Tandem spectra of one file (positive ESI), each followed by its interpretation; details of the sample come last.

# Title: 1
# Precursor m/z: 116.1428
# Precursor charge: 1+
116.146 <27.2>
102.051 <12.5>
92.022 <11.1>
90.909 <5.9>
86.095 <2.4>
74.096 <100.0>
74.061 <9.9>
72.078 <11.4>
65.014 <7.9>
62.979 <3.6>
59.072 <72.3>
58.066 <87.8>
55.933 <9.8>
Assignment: The ion is C7H18N+. Class: Organonitrogen compounds. Elutes at 24 s.
Peak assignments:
- 58.066 = C3H8N+ (C4H10 lost)
- 74.096 = C4H12N+ (C3H6 lost)

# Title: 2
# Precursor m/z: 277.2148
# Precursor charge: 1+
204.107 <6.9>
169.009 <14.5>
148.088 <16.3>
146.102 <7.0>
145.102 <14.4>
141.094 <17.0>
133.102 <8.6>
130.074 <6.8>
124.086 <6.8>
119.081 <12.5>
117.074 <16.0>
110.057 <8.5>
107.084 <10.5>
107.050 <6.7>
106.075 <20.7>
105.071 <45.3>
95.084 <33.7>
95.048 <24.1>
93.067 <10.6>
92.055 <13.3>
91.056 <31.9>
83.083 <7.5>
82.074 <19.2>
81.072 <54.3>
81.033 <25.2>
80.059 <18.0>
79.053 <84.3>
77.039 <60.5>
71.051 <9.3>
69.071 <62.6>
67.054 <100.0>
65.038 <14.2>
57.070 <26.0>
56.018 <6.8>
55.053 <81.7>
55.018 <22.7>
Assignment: The ion is C18H29O2+. Elutes at 102 s.
Peak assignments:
- 55.018 = C3H3O+
- 55.053 = C4H7+
- 57.070 = C4H9+
- 65.038 = C5H5+
- 67.054 = C5H7+
- 69.071 = C5H9+
- 77.039 = C6H5+
- 79.053 = C6H7+
- 81.033 = C5H5O+
- 95.048 = C6H7O+
- 95.084 = C7H11+
- 107.050 = C7H7O+
- 107.084 = C8H11+
- 133.102 = C10H13+
- 145.102 = C11H13+

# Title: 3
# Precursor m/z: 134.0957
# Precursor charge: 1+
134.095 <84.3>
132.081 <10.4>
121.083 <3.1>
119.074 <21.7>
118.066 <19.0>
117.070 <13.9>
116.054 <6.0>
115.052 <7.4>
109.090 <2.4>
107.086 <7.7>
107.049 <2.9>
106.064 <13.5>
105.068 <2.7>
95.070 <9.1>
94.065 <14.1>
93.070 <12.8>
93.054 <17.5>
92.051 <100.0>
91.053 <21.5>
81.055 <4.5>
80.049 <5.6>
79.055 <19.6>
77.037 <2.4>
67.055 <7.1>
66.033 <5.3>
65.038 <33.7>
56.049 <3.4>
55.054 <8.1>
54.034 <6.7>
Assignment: The ion is C9H12N+. Elutes at 70 s.
Peak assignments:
- 54.034 = C3H4N+ (C6H8 lost)
- 55.054 = C4H7+ (C5H5N lost)
- 65.038 = C5H5+ (C4H7N lost)
- 66.033 = C4H4N+ (C5H8 lost)
- 67.055 = C5H7+ (C4H5N lost)
- 79.055 = C6H7+ (C3H5N lost)
- 80.049 = C5H6N+ (C4H6 lost)
- 91.053 = C7H7+ (C2H5N lost)
- 92.051 = C6H6N+ (C3H6 lost)
- 93.070 = C7H9+ (C2H3N lost)
- 94.065 = C6H8N+ (C3H4 lost)
- 106.064 = C7H8N+ (C2H4 lost)
- 107.086 = C8H11+ (HCN lost)
- 117.070 = C9H9+ (NH3 lost)
- 118.066 = C8H8N+ (CH4 lost)
- 134.095 = precursor

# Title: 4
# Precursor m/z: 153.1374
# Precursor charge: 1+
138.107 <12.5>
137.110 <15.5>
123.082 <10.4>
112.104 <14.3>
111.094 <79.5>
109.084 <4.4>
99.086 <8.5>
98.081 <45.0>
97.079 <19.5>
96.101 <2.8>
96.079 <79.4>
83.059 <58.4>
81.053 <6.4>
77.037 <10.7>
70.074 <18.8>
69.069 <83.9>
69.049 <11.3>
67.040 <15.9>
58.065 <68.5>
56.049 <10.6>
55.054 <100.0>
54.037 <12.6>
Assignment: The ion is C9H17N2+. Class: Azepanes. Elutes at 240 s.
Peak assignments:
- 55.054 = C4H7+ (C5H10N2 lost)
- 56.049 = C3H6N+ (C6H11N lost)
- 58.065 = C3H8N+ (C6H9N lost)
- 69.069 = C5H9+ (C4H8N2 lost)
- 77.037 = C6H5+ (C3H12N2 lost)
- 83.059 = C4H7N2+ (C5H10 lost)
- 96.079 = C6H10N+ (C3H7N lost)

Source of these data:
Source: Antarctic bacteria
Mass spectrometer: Agilent QTOF
Project: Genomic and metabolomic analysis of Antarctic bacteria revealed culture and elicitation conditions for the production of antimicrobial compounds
